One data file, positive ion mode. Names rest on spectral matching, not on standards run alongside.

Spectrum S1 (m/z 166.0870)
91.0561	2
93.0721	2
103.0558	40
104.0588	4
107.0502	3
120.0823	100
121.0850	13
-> [M+H]+ of Phenylalanine (C9H11NO2); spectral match. NC(Cc1ccccc1)C(=O)O. Retention 0.6 min.
Fragment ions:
120.0823 C8H10N+ phenylalanine immonium
107.0502 C7H7O+ (C2H5NO lost)

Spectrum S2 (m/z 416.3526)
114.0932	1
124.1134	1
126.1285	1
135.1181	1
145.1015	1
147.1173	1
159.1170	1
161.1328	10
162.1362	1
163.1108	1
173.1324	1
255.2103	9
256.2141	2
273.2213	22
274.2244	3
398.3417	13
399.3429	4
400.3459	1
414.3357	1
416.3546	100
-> [M+H]+ of Tomatidine (C27H45NO2); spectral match. CC1CCC2(NC1)OC1CC3C4CCC5CC(O)CCC5(C)C4CCC3(C)C1C2C A positional isomer or stereoisomer could give the same spectrum. Retention 3.5 min.
Fragment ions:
416.3546 C27H46NO2+ precursor
398.3417 C27H44NO+ (H2O lost)
273.2213 C19H29O+
255.2103 C19H27+
161.1328 C12H17+
159.1170 C12H15+
147.1173 C11H15+
145.1015 C11H13+
135.1181 C10H15+
126.1285 C8H16N+
124.1134 C8H14N+

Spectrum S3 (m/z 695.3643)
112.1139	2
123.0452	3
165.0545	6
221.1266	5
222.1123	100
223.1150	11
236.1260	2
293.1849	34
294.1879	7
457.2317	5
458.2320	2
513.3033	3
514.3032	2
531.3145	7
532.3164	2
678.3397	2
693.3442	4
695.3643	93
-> Ion C37H51N4O9+, likely [M+H]+ of C37H50N4O9; structure open. Confidence 0.99. Retention 2.7 min.
Chance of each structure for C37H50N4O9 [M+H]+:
NCCCN(CCCCN(CCCNC(=O)CCc1ccc(O)c(O)c1)C(=O)CCc1ccc(O)c(O)c1)C(=O)CCc1ccc(O)c(O)c1, p=19%
O=C(CCc1ccc(O)c(O)c1)NCCCNCCCCN(CCCNC(=O)CCc1ccc(O)c(O)c1)C(=O)CCc1ccc(O)c(O)c1 (in silico), p=19%
none of these, p=62%
Fragment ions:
695.3643 C37H51N4O9+ precursor
457.2317 C20H33N4O8+
222.1123 C12H16NO3+
165.0545 C9H9O3+

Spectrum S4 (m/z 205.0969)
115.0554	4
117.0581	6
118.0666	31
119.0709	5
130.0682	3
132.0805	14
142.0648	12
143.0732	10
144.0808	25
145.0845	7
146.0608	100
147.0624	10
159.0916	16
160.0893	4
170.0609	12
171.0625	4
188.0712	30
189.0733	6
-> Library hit: Tryptophan; C11H12N2O2; [M+H]+; NC(Cc1c[nH]c2ccccc12)C(=O)O. Regioisomers cannot be ruled out by MS2. Retention 0.9 min.
Fragment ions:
188.0712 C11H10NO2+ (NH3 lost)
170.0609 C11H8NO+ (H2O + NH3 lost)
159.0916 C10H11N2+ tryptophan immonium
146.0608 C9H8NO+ (C2H5NO lost)
144.0808 C10H10N+ (CH3NO2 lost)
143.0732 C10H9N+•
142.0648 C10H8N+ (CH5NO2 lost)
132.0805 C9H10N+ (*Cc1c[nH]c2ccccc12)
118.0666 C8H8N+ (*c1c[nH]c2ccccc12)

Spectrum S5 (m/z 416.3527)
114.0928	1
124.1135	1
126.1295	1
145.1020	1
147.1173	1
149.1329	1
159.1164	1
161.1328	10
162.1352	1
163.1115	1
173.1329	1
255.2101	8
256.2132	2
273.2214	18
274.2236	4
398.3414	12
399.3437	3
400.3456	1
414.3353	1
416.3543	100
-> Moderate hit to Tomatidine, C1CC2C(CCC3CC(O)CCC32C)C2CC3OC4(CCC(C)CN4)C(C)C3C12C; C27H45NO2 as [M+H]+. The formula is firmer than the structure. Retention 3.5 min.
Fragment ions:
416.3543 C27H46NO2+ precursor
398.3414 C27H44NO+ (H2O lost)
273.2214 C19H29O+
255.2101 C19H27+
161.1328 C12H17+
159.1164 C12H15+
147.1173 C11H15+
145.1020 C11H13+
124.1135 C8H14N+
114.0928 C6H12NO+

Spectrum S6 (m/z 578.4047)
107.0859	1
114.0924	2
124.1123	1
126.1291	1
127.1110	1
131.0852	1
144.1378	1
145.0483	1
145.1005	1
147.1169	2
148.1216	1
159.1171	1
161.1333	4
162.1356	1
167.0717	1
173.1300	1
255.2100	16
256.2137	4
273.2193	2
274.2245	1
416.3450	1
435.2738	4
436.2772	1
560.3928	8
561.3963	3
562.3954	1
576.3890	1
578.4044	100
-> The ion is C33H56NO7+. Confidence 1.00. Retention 3.2 min.
Fragment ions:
578.4044 C33H56NO7+ precursor
435.2738 C25H39O6+
255.2100 C19H27+
167.0717 C9H11O3+
161.1333 C12H17+
159.1171 C12H15+
147.1169 C11H15+
144.1378 C8H18NO+
126.1291 C8H16N+
114.0924 C6H12NO+
107.0859 C8H11+

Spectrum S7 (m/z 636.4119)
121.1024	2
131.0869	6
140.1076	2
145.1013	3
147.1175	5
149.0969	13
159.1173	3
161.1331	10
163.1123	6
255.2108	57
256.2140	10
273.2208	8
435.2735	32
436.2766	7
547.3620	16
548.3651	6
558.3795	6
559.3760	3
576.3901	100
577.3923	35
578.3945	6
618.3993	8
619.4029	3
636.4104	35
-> Ion C35H58NO9+, likely [M+H]+ of C35H57NO9; structure open. Confidence 0.95. Retention 3.4 min.
Chance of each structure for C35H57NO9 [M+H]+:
CC(=O)OC1CC(C)CNC12OC1CC3C4CCC5CC(OC6OC(CO)C(O)C(O)C6O)CCC5(C)C4CCC3(C)C1C2C (in silico), p=19%
none of these, p=81%
Fragment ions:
636.4104 C35H58NO9+ precursor
618.3993 C35H56NO8+ (H2O lost)
576.3901 C33H54NO7+ (C2H4O2 lost)
558.3795 C33H52NO6+ (C2H6O3 lost)
547.3620 C32H51O7+ (C3H7NO2 lost)
435.2735 C25H39O6+
273.2208 C19H29O+
255.2108 C19H27+
163.1123 C11H15O+
161.1331 C12H17+
149.0969 C10H13O+
147.1175 C11H15+
131.0869 C10H11+

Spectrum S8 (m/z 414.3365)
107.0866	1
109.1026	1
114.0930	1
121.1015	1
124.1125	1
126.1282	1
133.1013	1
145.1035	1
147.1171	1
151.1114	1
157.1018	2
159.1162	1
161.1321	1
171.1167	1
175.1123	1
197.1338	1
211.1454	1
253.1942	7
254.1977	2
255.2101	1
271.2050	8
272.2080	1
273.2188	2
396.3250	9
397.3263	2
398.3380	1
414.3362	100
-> Putatively Solasodine (C27H43NO2, [M+H]+): CC1CCC2(NC1)OC1CC3C4CC=C5CC(O)CCC5(C)C4CCC3(C)C1C2C. Retention 3.4 min.
Fragment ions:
414.3362 C27H44NO2+ precursor
396.3250 C27H42NO+ (H2O lost)
271.2050 C19H27O+
197.1338 C15H17+
175.1123 C12H15O+
171.1167 C13H15+
157.1018 C12H13+
147.1171 C11H15+
126.1282 C8H16N+

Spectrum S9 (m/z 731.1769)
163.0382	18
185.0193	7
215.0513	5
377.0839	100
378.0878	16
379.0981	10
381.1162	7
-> The ion is C32H36NaO18+. Likely class: Organooxygen compounds. Confidence 1.00. Retention 2.0 min.
Fragment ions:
163.0382 C7H8NaO3+

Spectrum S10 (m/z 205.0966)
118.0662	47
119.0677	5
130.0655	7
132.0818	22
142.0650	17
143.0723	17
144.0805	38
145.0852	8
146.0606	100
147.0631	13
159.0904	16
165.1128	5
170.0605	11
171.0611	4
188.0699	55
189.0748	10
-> Tryptophan, C11H12N2O2, [M+H]+, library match (level 2). SMILES NC(Cc1c[nH]c2ccccc12)C(=O)O. Retention 0.8 min.
Fragment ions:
170.0605 C11H8NO+ (H2O + NH3 lost)
146.0606 C9H8NO+ (C2H5NO lost)
144.0805 C10H10N+ (CH3NO2 lost)
142.0650 C10H8N+ (CH5NO2 lost)
132.0818 C9H10N+ (*Cc1c[nH]c2ccccc12)
130.0655 C9H8N+ indolylmethyl (quinolinium)
118.0662 C8H8N+ (*c1c[nH]c2ccccc12)

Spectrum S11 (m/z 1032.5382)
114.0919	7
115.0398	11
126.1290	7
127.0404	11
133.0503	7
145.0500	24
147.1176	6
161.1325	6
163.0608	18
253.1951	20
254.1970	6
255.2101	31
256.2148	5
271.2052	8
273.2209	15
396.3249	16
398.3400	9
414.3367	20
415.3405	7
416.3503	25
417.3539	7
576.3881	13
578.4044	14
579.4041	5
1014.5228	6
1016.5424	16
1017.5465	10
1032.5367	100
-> The ion is C50H82NO21+. Confidence 0.97. Retention 3.4 min.
Fragment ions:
1032.5367 C50H82NO21+ precursor
579.4041 C37H55O5+
414.3367 C27H44NO2+
273.2209 C19H29O+
271.2052 C19H27O+
255.2101 C19H27+
253.1951 C19H25+
163.0608 C6H11O5+
161.1325 C12H17+
147.1176 C11H15+
145.0500 C6H9O4+
133.0503 C5H9O4+
127.0404 C6H7O3+
126.1290 C8H16N+
115.0398 C5H7O3+
114.0919 C6H12NO+

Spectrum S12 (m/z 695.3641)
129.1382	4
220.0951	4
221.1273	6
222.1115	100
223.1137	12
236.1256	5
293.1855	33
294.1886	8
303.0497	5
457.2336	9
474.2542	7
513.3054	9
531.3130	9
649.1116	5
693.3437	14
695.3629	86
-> Ion C37H51N4O9+, likely [M+H]+ of C37H50N4O9; structure open. Likely class: Phenols. Confidence 0.97. Retention 2.8 min.
Chance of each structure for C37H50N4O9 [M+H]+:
NCCCN(CCCCN(CCCNC(=O)CCc1ccc(O)c(O)c1)C(=O)CCc1ccc(O)c(O)c1)C(=O)CCc1ccc(O)c(O)c1, p=19%
O=C(CCc1ccc(O)c(O)c1)NCCCNCCCCN(CCCNC(=O)CCc1ccc(O)c(O)c1)C(=O)CCc1ccc(O)c(O)c1 (in silico), p=19%
none of these, p=62%
Fragment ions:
695.3629 C37H51N4O9+ precursor
293.1855 C16H25N2O3+
236.1256 C8H18N3O5+
129.1382 C7H17N2+

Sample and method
Sample origin: Solanum lycopersicum
Mass spectrometer: maXis
Study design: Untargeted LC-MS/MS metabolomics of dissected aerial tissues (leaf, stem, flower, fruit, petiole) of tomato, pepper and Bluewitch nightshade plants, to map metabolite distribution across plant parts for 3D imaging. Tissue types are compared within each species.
Method: maXis QTOF, C18, positive mode
Material: stem
Data set: 3D Nightshade MaXis
